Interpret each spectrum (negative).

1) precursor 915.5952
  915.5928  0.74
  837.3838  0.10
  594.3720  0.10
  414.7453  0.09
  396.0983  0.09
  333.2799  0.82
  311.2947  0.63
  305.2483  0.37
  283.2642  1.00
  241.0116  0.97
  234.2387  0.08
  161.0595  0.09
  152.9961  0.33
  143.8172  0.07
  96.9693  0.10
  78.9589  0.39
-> PI 40:3, C49H89O13P, [M-H]-; phosphatidylinositol by its class-specific fragments. RT 18.9 min. Energy setting: 30.
Fragment ions: 78.9589 = O3P-; 96.9693 = H2O4P-; 152.9961 = C3H6O5P-; 241.0116 = C6H10O8P-; 283.2642 = C18H35O2-; 305.2483 = C20H33O2-; 311.2947 = C20H39O2-; 333.2799 = C22H37O2-; 915.5928 = C49H88O13P- precursor

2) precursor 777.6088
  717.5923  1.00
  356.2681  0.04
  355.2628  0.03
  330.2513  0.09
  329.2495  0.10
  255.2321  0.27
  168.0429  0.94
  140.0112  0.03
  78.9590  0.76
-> [M+HCOO]- of SM 36:0;O2, C41H85N2O6P (rule-based lipid annotation). RT 18.9 min. Energy setting: 30.
Fragment ions: 78.9590 = O3P-; 168.0429 = C4H11NO4P-; 255.2321 = C16H31O2-; 717.5923 = C40H82N2O6P- loss of C2H4O2

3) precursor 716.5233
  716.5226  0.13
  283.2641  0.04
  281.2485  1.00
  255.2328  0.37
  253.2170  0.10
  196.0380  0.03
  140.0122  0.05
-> phosphatidylethanolamine; PE 16:0_18:1; C39H76NO8P; [M-H]-. RT 19.0 min. Energy setting: 30.
Fragment ions: 140.0122 = C2H7NO4P-; 253.2170 = C16H29O2-; 255.2328 = C16H31O2-; 281.2485 = C18H33O2-; 716.5226 = C39H75NO8P- precursor

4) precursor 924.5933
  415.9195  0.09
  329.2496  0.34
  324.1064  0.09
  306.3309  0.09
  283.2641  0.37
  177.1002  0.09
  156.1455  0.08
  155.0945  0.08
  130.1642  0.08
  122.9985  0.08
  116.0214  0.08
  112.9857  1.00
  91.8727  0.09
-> Ion formula C48H88NNaO12P-; adduct and structure open. Another ion of the same compound would help confirm this. RT 19.0 min. Energy setting: 30.
Fragment ions: 112.9857 = C2H2NaO4-; 283.2641 = C18H35O2-

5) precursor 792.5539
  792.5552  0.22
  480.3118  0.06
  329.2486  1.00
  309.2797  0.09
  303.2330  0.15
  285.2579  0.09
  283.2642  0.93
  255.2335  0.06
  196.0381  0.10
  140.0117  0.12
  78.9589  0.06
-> phosphatidylethanolamine; PE 18:0_22:5; C45H80NO8P; [M-H]-. RT 19.0 min. Energy setting: 30.
Fragment ions: 78.9589 = O3P-; 140.0117 = C2H7NO4P-; 196.0381 = C5H11NO5P-; 255.2335 = C16H31O2-; 283.2642 = C18H35O2-; 285.2579 = C21H33-; 303.2330 = C20H31O2-; 309.2797 = C20H37O2-; 329.2486 = C22H33O2-; 792.5552 = C45H79NO8P- precursor

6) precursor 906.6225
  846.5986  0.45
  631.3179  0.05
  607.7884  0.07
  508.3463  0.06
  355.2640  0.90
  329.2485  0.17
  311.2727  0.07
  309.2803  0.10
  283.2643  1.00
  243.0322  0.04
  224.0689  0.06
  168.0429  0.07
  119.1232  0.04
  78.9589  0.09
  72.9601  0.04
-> Level 3: PC 18:0_24:6 | C50H88NO8P | [M+HCOO]-. RT 19.0 min. Energy setting: 30.
Fragment ions: 78.9589 = O3P-; 168.0429 = C4H11NO4P-; 224.0689 = C7H15NO5P-; 283.2643 = C18H35O2-; 309.2803 = C20H37O2-; 329.2485 = C22H33O2-; 355.2640 = C24H35O2-; 846.5986 = C49H85NO8P- loss of C2H4O2

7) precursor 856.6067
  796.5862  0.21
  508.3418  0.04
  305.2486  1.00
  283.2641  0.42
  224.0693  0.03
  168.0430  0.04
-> Level 3: PC 18:0_20:3 | C46H86NO8P | [M+HCOO]-. RT 19.0 min. Energy setting: 30.
Fragment ions: 168.0430 = C4H11NO4P-; 283.2641 = C18H35O2-; 305.2486 = C20H33O2-; 796.5862 = C45H83NO8P- loss of C2H4O2

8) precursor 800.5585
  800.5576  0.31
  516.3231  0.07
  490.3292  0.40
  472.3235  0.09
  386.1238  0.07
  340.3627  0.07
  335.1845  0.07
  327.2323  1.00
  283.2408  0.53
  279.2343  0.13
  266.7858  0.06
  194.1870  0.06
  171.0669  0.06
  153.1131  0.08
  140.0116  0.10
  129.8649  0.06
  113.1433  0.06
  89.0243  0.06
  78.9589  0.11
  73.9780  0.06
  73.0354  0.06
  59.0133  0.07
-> C47H79NO7P-; most likely C47H80NO7P as [M-H]-. No structure assigned. Likely class: Glycerophospholipids. RT 19.2 min. Energy setting: 30.
Fragment ions: 59.0133 = C2H3O2-; 78.9589 = O3P-; 89.0243 = C3H5O3-; 140.0116 = C2H7NO4P-; 171.0669 = C8H11O4-; 327.2323 = C22H31O2-; 490.3292 = C25H49NO6P-; 516.3231 = C30H47NO4P-; 800.5576 = C47H79NO7P- precursor

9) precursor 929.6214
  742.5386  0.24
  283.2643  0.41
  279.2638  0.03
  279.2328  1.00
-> Ion formula C47H89F3N2O10P-; adduct and structure open. Another ion of the same compound would help confirm this. RT 19.2 min. Energy setting: 30.
Fragment ions: 279.2328 = C18H31O2-; 283.2643 = C18H35O2-

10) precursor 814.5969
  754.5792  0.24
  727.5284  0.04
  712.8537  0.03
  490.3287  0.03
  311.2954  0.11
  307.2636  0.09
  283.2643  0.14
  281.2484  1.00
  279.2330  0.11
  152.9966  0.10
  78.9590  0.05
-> C45H85NO9P-; most likely C44H84NO7P as [M+HCOO]-. No structure assigned. Likely class: Glycerophospholipids. RT 19.2 min. Energy setting: 30.
Fragment ions: 78.9590 = O3P-; 152.9966 = C3H6O5P-; 279.2330 = C18H31O2-; 281.2484 = C18H33O2-; 283.2643 = C18H35O2-; 307.2636 = C20H35O2-; 311.2954 = C20H39O2-; 727.5284 = C41H76O8P- loss of C4H9NO

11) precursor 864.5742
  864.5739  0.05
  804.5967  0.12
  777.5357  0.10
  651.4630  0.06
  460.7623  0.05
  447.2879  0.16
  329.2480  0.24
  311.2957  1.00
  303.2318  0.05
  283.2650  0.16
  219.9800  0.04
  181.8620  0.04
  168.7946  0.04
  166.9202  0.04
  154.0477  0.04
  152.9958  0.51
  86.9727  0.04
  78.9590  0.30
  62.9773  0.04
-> C48H83NO10P-; most likely C48H84NO10P as [M-H]-. No structure assigned. Likely class: Glycerophospholipids. RT 19.2 min. Energy setting: 30.
Fragment ions: 78.9590 = O3P-; 152.9958 = C3H6O5P-; 283.2650 = C18H35O2-; 303.2318 = C20H31O2-; 311.2957 = C20H39O2-; 329.2480 = C22H33O2-; 447.2879 = C23H44O6P-; 651.4630 = C41H63O6-; 864.5739 = C48H83NO10P- precursor

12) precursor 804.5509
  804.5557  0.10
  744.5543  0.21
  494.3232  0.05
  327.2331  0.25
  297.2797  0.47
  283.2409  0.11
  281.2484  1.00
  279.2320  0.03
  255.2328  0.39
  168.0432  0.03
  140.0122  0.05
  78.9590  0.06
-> Ion formula probably C46H79NO8P-. RT 19.2 min. Energy setting: 30.
Fragment ions: 78.9590 = O3P-; 140.0122 = C2H7NO4P-; 255.2328 = C16H31O2-; 281.2484 = C18H33O2-; 297.2797 = C19H37O2-; 327.2331 = C22H31O2-; 494.3232 = C24H49NO7P-; 804.5557 = C46H79NO8P- precursor

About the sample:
Mass spectrometer: Thermo Q Exactive Orbitrap
Run type: pooled QC
Method: negative mode
This injection: chromatography: Reversed phase; Imtakt Cadenza CD-C18 (150 x 2.1mm, 3um); treatment: Control Diet; genotype: CHCHD10 S55L Het
Data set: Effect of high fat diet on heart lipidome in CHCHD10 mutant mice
